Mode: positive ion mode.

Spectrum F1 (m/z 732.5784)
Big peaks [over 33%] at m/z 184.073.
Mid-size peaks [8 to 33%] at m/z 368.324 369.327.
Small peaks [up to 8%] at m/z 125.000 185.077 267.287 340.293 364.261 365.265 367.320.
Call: No annotation. tR 3581 s.

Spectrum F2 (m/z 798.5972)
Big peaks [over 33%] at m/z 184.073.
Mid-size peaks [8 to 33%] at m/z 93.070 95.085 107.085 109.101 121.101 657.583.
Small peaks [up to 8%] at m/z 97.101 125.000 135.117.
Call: The ion is C45H85NO8P+. tR 3596 s.
Fragment ions: m/z 657.583 C43H77O4+ | m/z 184.073 C5H15NO4P+ | m/z 135.117 C10H15+ | m/z 125.000 C2H6O4P+ | m/z 121.101 C9H13+ | m/z 109.101 C8H13+ | m/z 107.085 C8H11+ | m/z 97.101 C7H13+ | m/z 95.085 C7H11+ | m/z 93.070 C7H9+

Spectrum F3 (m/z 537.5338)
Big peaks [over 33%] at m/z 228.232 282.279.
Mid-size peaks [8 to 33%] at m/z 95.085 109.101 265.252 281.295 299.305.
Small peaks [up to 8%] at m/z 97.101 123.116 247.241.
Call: C34H69N2O2+; most likely C34H68N2O2 as [M+H]+. No structure assigned. tR 3559 s.
Fragment ions: m/z 299.305 C18H39N2O+ | m/z 282.279 C18H36NO+ | m/z 281.295 C18H37N2+ | m/z 265.252 C18H33O+ | m/z 247.241 C18H31+ | m/z 228.232 C14H30NO+ | m/z 123.116 C9H15+ | m/z 109.101 C8H13+ | m/z 97.101 C7H13+ | m/z 95.085 C7H11+

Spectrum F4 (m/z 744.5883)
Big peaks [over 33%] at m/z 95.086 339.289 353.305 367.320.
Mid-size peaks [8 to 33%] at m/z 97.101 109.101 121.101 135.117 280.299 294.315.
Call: C42H83NO7P+; most likely C42H82NO7P as [M+H]+. No structure assigned. Likely class: Glycerophospholipids. tR 3676 s.
Fragment ions: m/z 367.320 C23H43O3+ | m/z 353.305 C22H41O3+ | m/z 339.289 C21H39O3+ | m/z 294.315 C20H40N+ | m/z 280.299 C19H38N+ | m/z 135.117 C10H15+ | m/z 121.101 C9H13+ | m/z 109.101 C8H13+ | m/z 97.101 C7H13+ | m/z 95.086 C7H11+

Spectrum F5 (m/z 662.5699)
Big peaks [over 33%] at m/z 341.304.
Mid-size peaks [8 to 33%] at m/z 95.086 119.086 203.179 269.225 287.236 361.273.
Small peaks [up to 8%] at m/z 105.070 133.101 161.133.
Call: [M+NH4]+ of C41H72O5. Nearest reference: DG 18:0_20:4; the fit is partial. Chain lengths come from the fragments; sn-positions and double-bond positions are open. tR 3704 s.
Fragment ions: m/z 361.273 C23H37O3+ | m/z 341.304 C21H41O3+ | m/z 287.236 C20H31O+ | m/z 269.225 C20H29+ | m/z 203.179 C15H23+ | m/z 161.133 C12H17+ | m/z 133.101 C10H13+ | m/z 119.086 C9H11+ | m/z 105.070 C8H9+ | m/z 95.086 C7H11+

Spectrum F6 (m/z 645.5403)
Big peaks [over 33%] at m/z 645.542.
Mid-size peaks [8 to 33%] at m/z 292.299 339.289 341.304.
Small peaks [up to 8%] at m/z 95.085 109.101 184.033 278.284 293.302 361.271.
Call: C39H74NaO5+; most likely C39H74O5 as [M+Na]+. No structure assigned. tR 3809 s.
Fragment ions: m/z 645.542 C39H74NaO5+ (precursor) | m/z 361.271 C21H38NaO3+ | m/z 341.304 C21H41O3+ | m/z 339.289 C21H39O3+ | m/z 109.101 C8H13+ | m/z 95.085 C7H11+

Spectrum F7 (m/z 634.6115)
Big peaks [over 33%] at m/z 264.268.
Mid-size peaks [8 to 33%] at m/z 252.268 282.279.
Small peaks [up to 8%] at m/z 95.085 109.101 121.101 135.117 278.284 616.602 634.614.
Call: Cer 18:1;O2/23:1, C41H79NO3, [M+H]+; ceramide by its class-specific fragments. Double-bond positions are not determined. tR 3686 s.
Fragment ions: m/z 634.614 C41H80NO3+ (precursor) | m/z 616.602 C41H78NO2+ loss of H2O | m/z 282.279 C18H36NO+ | m/z 264.268 C18H34N+ | m/z 252.268 C17H34N+

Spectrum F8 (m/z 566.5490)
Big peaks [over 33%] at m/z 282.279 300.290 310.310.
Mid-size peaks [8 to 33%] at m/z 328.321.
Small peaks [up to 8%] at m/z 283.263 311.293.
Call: C36H72NO3+; most likely C36H71NO3 as [M+H]+. No structure assigned. tR 3683 s.
Structure candidates for C36H71NO3 [M+H]+, most likely first: N-hexadecanoyl-N-(2-hydroxyethyl)octadecanamide, CCCCCCCCCCCCCCCCCC(=O)N(CCO)C(=O)CCCCCCCCCCCCCCC, p=6% | CCCCCCCCCCCCCCCCCC(=O)NCCOC(=O)CCCCCCCCCCCCCCC (in silico), p=3% | CCCCCCCCCCCCCCCCCC(=O)OCCNC(=O)CCCCCCCCCCCCCCC (in silico), p=3% | other, p=88%
Fragment ions: m/z 328.321 C20H42NO2+ | m/z 310.310 C20H40NO+ | m/z 300.290 C18H38NO2+ | m/z 282.279 C18H36NO+

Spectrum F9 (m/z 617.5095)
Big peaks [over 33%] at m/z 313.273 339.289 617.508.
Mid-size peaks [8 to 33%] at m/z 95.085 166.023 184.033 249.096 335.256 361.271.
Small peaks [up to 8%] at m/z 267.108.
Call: C37H70NaO5+; most likely C37H70O5 as [M+Na]+. No structure assigned. tR 3665 s.
Fragment ions: m/z 617.508 C37H70NaO5+ (precursor) | m/z 361.271 C21H38NaO3+ | m/z 339.289 C21H39O3+ | m/z 313.273 C19H37O3+ | m/z 95.085 C7H11+

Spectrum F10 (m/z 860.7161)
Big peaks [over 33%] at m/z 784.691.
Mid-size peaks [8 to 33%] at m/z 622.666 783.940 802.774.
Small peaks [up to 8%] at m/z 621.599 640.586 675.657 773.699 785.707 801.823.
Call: No annotation. tR 3615 s.

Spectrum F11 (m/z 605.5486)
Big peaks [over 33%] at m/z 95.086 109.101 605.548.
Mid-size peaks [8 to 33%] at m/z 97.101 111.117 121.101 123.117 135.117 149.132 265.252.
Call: The ion is C39H73O4+. Likely class: Glycerolipids. tR 3554 s.
Fragment ions: m/z 605.548 C39H73O4+ (precursor) | m/z 265.252 C18H33O+ | m/z 149.132 C11H17+ | m/z 135.117 C10H15+ | m/z 123.117 C9H15+ | m/z 121.101 C9H13+ | m/z 111.117 C8H15+ | m/z 109.101 C8H13+ | m/z 97.101 C7H13+ | m/z 95.086 C7H11+

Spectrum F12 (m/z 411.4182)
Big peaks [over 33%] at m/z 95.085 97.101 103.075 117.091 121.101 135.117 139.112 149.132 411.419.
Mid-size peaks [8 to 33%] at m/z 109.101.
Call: The ion is C27H55O2+. tR 3748 s.
Fragment ions: m/z 411.419 C27H55O2+ (precursor) | m/z 149.132 C11H17+ | m/z 139.112 C9H15O+ | m/z 135.117 C10H15+ | m/z 121.101 C9H13+ | m/z 117.091 C6H13O2+ | m/z 109.101 C8H13+ | m/z 103.075 C5H11O2+ | m/z 97.101 C7H13+ | m/z 95.085 C7H11+

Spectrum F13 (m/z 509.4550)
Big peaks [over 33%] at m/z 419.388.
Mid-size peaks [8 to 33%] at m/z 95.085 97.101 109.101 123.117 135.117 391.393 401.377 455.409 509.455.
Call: The ion is C32H61O4+. tR 3723 s.
Fragment ions: m/z 509.455 C32H61O4+ (precursor) | m/z 455.409 C28H55O4+ loss of C4H6 | m/z 419.388 C28H51O2+ loss of C4H10O2 | m/z 391.393 C27H51O+ | m/z 135.117 C10H15+ | m/z 123.117 C9H15+ | m/z 109.101 C8H13+ | m/z 97.101 C7H13+ | m/z 95.085 C7H11+

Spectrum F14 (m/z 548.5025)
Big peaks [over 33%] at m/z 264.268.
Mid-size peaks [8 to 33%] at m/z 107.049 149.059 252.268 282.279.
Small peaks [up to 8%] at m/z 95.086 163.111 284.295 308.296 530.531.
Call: ceramide; Cer 18:1;O2/17:2; C35H65NO3; [M+H]+. tR 3710 s.
Fragment ions: m/z 282.279 C18H36NO+ | m/z 264.268 C18H34N+ | m/z 252.268 C17H34N+ | m/z 149.059 C9H9O2+ | m/z 107.049 C7H7O+

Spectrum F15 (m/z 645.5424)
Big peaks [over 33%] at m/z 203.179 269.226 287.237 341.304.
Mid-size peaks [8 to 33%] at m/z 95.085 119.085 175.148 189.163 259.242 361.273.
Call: C41H73O5+; most likely C41H72O5 as [M+H]+. No structure assigned. Likely class: Glycerolipids. tR 3682 s.
Fragment ions: m/z 361.273 C23H37O3+ | m/z 341.304 C21H41O3+ | m/z 287.237 C20H31O+ | m/z 269.226 C20H29+ | m/z 259.242 C19H31+ | m/z 203.179 C15H23+ | m/z 189.163 C14H21+ | m/z 175.148 C13H19+ | m/z 119.085 C9H11+ | m/z 95.085 C7H11+

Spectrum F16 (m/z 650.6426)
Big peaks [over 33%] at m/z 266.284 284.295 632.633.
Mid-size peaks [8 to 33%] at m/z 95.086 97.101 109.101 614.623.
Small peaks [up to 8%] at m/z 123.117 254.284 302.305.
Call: The ion is C42H84NO3+. tR 3706 s.
Fragment ions: m/z 632.633 C42H82NO2+ loss of H2O | m/z 614.623 C42H80NO+ loss of 2 H2O | m/z 302.305 C18H40NO2+ | m/z 284.295 C18H38NO+ | m/z 266.284 C18H36N+ | m/z 254.284 C17H36N+ | m/z 123.117 C9H15+ | m/z 109.101 C8H13+ | m/z 97.101 C7H13+ | m/z 95.086 C7H11+

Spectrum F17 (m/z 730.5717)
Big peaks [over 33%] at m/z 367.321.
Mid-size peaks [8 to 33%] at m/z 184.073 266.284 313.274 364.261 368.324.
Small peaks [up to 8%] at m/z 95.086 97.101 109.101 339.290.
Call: The ion is C41H81NO7P+. Likely class: Glycerophospholipids. tR 3574 s.
Fragment ions: m/z 367.321 C23H43O3+ | m/z 364.261 C18H39NO4P+ | m/z 339.290 C21H39O3+ | m/z 313.274 C19H37O3+ | m/z 266.284 C18H36N+ | m/z 184.073 C5H15NO4P+ | m/z 109.101 C8H13+ | m/z 97.101 C7H13+ | m/z 95.086 C7H11+

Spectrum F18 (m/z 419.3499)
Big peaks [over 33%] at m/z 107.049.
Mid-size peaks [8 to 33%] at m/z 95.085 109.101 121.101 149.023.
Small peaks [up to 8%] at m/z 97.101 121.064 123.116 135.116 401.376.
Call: C27H47O3+; most likely C27H46O3 as [M+H]+. No structure assigned. tR 3720 s.
Structure candidates for C27H46O3 [M+H]+, most likely first: octadecyl 3-(4-hydroxyphenyl)propanoate, CCCCCCCCCCCCCCCCCCOC(=O)CCc1ccc(O)cc1, p=33% | 21-(4-hydroxyphenyl)henicosanoic acid, O=C(O)CCCCCCCCCCCCCCCCCCCCc1ccc(O)cc1, p=3% | 3-(4-octadecoxyphenyl)propanoic acid, CCCCCCCCCCCCCCCCCCOc1ccc(CCC(=O)O)cc1, p=3% | other, p=61%
Fragment ions: m/z 135.116 C10H15+ | m/z 123.116 C9H15+ | m/z 121.101 C9H13+ | m/z 121.064 C8H9O+ | m/z 109.101 C8H13+ | m/z 107.049 C7H7O+ | m/z 97.101 C7H13+ | m/z 95.085 C7H11+

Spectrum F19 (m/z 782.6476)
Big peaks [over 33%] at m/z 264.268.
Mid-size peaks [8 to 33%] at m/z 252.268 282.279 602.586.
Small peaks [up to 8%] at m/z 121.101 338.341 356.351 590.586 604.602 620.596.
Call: HexCer 18:1;O2/22:1, C46H87NO8, [M+H]+; hexosylceramide by its class-specific fragments. tR 3611 s.
Fragment ions: m/z 604.602 C40H78NO2+ | m/z 602.586 C40H76NO2+ | m/z 282.279 C18H36NO+ | m/z 264.268 C18H34N+ | m/z 252.268 C17H34N+

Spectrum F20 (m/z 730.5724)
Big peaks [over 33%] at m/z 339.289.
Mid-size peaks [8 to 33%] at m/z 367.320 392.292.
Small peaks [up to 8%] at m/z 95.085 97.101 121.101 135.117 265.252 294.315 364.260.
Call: The ion is C41H81NO7P+. Likely class: Glycerophospholipids. tR 3632 s.
Fragment ions: m/z 392.292 C20H43NO4P+ | m/z 367.320 C23H43O3+ | m/z 339.289 C21H39O3+ | m/z 294.315 C20H40N+

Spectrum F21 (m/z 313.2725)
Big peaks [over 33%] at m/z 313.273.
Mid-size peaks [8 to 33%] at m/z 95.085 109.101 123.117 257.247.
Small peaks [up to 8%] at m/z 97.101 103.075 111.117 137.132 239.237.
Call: The ion is C19H37O3+. tR 3641 s.
Fragment ions: m/z 313.273 C19H37O3+ (precursor) | m/z 257.247 C16H33O2+ loss of C3H4O | m/z 239.237 C16H31O+ loss of C3H6O2 | m/z 137.132 C10H17+ | m/z 123.117 C9H15+ | m/z 111.117 C8H15+ | m/z 109.101 C8H13+ | m/z 103.075 C5H11O2+ | m/z 97.101 C7H13+ | m/z 95.085 C7H11+

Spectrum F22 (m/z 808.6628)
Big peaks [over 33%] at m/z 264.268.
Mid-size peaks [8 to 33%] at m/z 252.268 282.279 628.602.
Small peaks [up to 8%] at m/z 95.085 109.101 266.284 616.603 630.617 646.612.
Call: Head-group and chain ions give hexosylceramide: HexCer 18:1;O2/24:2, C48H89NO8, [M+H]+. tR 3608 s.
Fragment ions: m/z 630.617 C42H80NO2+ | m/z 628.602 C42H78NO2+ | m/z 282.279 C18H36NO+ | m/z 264.268 C18H34N+ | m/z 252.268 C17H34N+

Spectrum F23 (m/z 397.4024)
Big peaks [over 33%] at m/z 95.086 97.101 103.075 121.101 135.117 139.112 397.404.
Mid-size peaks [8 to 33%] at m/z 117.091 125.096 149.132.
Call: Tentative composition C26H53O2+. tR 3659 s.
Fragment ions: m/z 397.404 C26H53O2+ (precursor) | m/z 149.132 C11H17+ | m/z 139.112 C9H15O+ | m/z 135.117 C10H15+ | m/z 125.096 C8H13O+ | m/z 121.101 C9H13+ | m/z 117.091 C6H13O2+ | m/z 103.075 C5H11O2+ | m/z 97.101 C7H13+ | m/z 95.086 C7H11+

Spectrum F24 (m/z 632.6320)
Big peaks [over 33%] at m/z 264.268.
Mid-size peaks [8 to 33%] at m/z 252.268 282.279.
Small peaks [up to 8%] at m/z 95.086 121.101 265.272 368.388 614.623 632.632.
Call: Level 3: Cer 18:1;O2/24:0 | C42H83NO3 | [M+H-H2O]+. Double-bond positions are not determined. tR 3793 s.
Fragment ions: m/z 632.632 C42H82NO2+ (precursor) | m/z 282.279 C18H36NO+ | m/z 264.268 C18H34N+ | m/z 252.268 C17H34N+

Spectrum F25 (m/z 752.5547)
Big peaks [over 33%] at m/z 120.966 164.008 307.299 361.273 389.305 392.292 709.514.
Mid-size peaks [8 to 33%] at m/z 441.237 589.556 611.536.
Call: The ion is C41H80NNaO7P+. Another ion of the same compound would help confirm this. tR 3625 s.
Fragment ions: m/z 709.514 C39H75NaO7P+ loss of C2H5N | m/z 611.536 C39H72NaO3+ | m/z 589.556 C39H73O3+ | m/z 441.237 C21H39NaO6P+ | m/z 389.305 C25H41O3+ | m/z 361.273 C23H37O3+ | m/z 307.299 C21H39O+ | m/z 164.008 C2H8NNaO4P+

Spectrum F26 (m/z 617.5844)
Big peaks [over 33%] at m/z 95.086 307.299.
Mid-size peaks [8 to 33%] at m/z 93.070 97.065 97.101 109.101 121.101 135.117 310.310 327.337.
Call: C41H77O3+ fits the precursor and fragments; [M+H]+ of C41H76O3. Structure not assigned. tR 3740 s.
Fragment ions: m/z 307.299 C21H39O+ | m/z 135.117 C10H15+ | m/z 121.101 C9H13+ | m/z 109.101 C8H13+ | m/z 97.101 C7H13+ | m/z 97.065 C6H9O+ | m/z 95.086 C7H11+ | m/z 93.070 C7H9+

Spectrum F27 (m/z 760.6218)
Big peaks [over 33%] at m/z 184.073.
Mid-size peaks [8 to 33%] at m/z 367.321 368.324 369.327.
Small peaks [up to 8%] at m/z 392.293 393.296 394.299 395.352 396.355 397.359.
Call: ether phosphatidylcholine; PC O-35:1; C43H86NO7P; [M+H]+. tR 3735 s.
Fragment ions: m/z 367.321 C23H43O3+ | m/z 184.073 C5H15NO4P+

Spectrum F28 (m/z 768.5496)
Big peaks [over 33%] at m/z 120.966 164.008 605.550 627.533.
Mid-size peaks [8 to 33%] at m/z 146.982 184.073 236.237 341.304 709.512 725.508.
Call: The ion is C41H80NNaO8P+. tR 3551 s.
Fragment ions: m/z 725.508 C39H75NaO8P+ loss of C2H5N | m/z 709.512 C39H75NaO7P+ loss of C2H5NO | m/z 627.533 C39H72NaO4+ | m/z 341.304 C21H41O3+ | m/z 236.237 C16H30N+ | m/z 164.008 C2H8NNaO4P+ | m/z 146.982 C2H5NaO4P+

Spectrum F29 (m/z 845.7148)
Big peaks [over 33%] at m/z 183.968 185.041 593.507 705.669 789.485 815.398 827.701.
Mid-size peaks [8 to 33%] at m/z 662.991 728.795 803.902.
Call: Unknown. tR 3614 s.

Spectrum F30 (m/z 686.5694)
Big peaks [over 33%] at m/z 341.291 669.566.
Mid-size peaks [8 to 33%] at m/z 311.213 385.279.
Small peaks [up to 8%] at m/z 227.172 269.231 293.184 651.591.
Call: The ion is C43H76NO5+. tR 3644 s.
Fragment ions: m/z 669.566 C43H75NO4+•

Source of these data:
Sample origin: Mus musculus
Instrument: LTQ Orbitrap Velos
Run details: method: LC-MS/MS lipidomics, positive mode, C18 150 mm; time: 2 days; treatment: wild-type West Nile virus; strain: C57BL/6J; material: brain cortex; extract: MPLEx chloroform/methanol, lipid phase
Study: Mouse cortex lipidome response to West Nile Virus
Tags: omics, lipidomics, WNV
Repository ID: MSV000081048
